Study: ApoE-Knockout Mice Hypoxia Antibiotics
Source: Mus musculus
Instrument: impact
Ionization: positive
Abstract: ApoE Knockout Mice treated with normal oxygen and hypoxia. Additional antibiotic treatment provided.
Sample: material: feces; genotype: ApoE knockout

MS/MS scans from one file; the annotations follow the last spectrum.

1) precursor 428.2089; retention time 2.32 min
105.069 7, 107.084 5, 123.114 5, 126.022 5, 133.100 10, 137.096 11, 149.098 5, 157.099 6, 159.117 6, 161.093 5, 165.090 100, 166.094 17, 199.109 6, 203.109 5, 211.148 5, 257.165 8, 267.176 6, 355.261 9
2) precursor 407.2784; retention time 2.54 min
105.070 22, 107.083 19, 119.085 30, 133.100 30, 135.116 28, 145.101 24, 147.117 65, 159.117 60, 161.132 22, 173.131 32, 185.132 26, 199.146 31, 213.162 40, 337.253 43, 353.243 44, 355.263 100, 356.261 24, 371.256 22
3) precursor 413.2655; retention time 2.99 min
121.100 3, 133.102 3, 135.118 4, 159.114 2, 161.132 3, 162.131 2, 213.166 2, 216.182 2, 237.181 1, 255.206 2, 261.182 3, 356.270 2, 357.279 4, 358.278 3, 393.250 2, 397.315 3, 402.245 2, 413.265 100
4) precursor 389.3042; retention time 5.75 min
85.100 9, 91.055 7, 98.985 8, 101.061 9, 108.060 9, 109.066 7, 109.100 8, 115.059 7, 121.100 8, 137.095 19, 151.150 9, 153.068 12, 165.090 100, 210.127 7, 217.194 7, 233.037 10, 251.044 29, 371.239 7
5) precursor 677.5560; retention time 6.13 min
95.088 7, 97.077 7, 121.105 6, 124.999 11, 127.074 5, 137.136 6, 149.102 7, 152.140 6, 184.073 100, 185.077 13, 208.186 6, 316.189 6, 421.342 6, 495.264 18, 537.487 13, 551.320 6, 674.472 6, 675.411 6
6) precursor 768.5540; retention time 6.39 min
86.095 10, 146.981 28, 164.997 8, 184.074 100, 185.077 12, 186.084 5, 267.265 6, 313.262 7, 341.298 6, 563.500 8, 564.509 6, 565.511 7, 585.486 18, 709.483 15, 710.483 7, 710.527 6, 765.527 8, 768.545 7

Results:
1 (428.2089): Composition C21H34NO6S+; not identified further. (p = 0.97).
Assigned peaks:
- 105.069 C8H9+
- 126.022 C2H8NO3S+
- 133.100 C10H13+
- 137.096 C9H13O+
- 149.098 C7H17OS+
- 159.117 C12H15+
- 165.090 C10H13O2+
- 203.109 C10H19O2S+
- 267.176 C16H27OS+
2 (407.2784): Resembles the [M+H-H2O]+ spectrum of Muricholic acid (CC(CCC(=O)O)C1CCC2C3C(O)C(O)C4CC(O)CCC4(C)C3CCC12C, m/z 391.2843); the precursor differs by +O. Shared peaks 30, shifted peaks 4. That gives C24H39O5+. Probably an extra oxygen (hydroxylated or oxidized form); the site is not known. The formula is firmer than the structure.
Assigned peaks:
- 105.070 C8H9+
- 119.085 C9H11+
- 133.100 C10H13+
- 135.116 C10H15+
- 145.101 C11H13+
- 147.117 C11H15+
- 159.117 C12H15+
- 161.132 C12H17+
- 173.131 C13H17+
- 185.132 C14H17+
- 199.146 C15H19+
- 213.162 C16H21+
- 371.256 C24H35O3+ (2 H2O lost)
3 (413.2655): Ion C24H38NaO4+, likely [M+Na]+ of C24H38O4; structure open.
Assigned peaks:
- 121.100 C9H13+
- 133.102 C10H13+
- 161.132 C12H17+
- 237.181 C13H26NaO2+
- 261.182 C15H26NaO2+
- 356.270 C24H36O2+•
- 413.265 precursor
Candidates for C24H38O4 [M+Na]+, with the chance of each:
- Apocholic acid, CC(CCC(=O)O)C1CCC2=C3CCC4CC(O)CCC4(C)C3CC(O)C21C, p=0.35
- 3beta,7beta-Dihydroxychol-5-en-24-oic Acid, CC(CCC(=O)O)C1CCC2C3C(O)C=C4CC(O)CCC4(C)C3CCC12C, p=0.05
- 3alpha,7alpha-Dihydroxy-5beta-chol-16-en-24-oic Acid, CC(CCC(=O)O)C1=CCC2C3C(O)CC4CC(O)CCC4(C)C3CCC12C, p=0.04
- something else, p=0.56
4 (389.3042): Composition C25H41O3+; not identified further.
Assigned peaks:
- 85.100 C6H13+
- 109.100 C8H13+
- 121.100 C9H13+
- 137.095 C9H13O+
- 165.090 C10H13O2+
- 217.194 C16H25+
5 (677.5560): Fragments are those of a sphingomyelin. Mass fits SM 32:0;O2, C37H77N2O6P, as [M+H]+. Only the total of carbons and double bonds is known.
Assigned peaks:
- 124.999 C2H6O4P+
- 127.074 C7H11O2+
- 184.073 C5H15NO4P+
- 421.342 C23H50O4P+
6 (768.5540): Composition C43H79NO8P+; not identified further.
Assigned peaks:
- 184.074 C12H10NO+
- 563.500 C36H67O4+
- 585.486 C38H65O4+
- 768.545 precursor
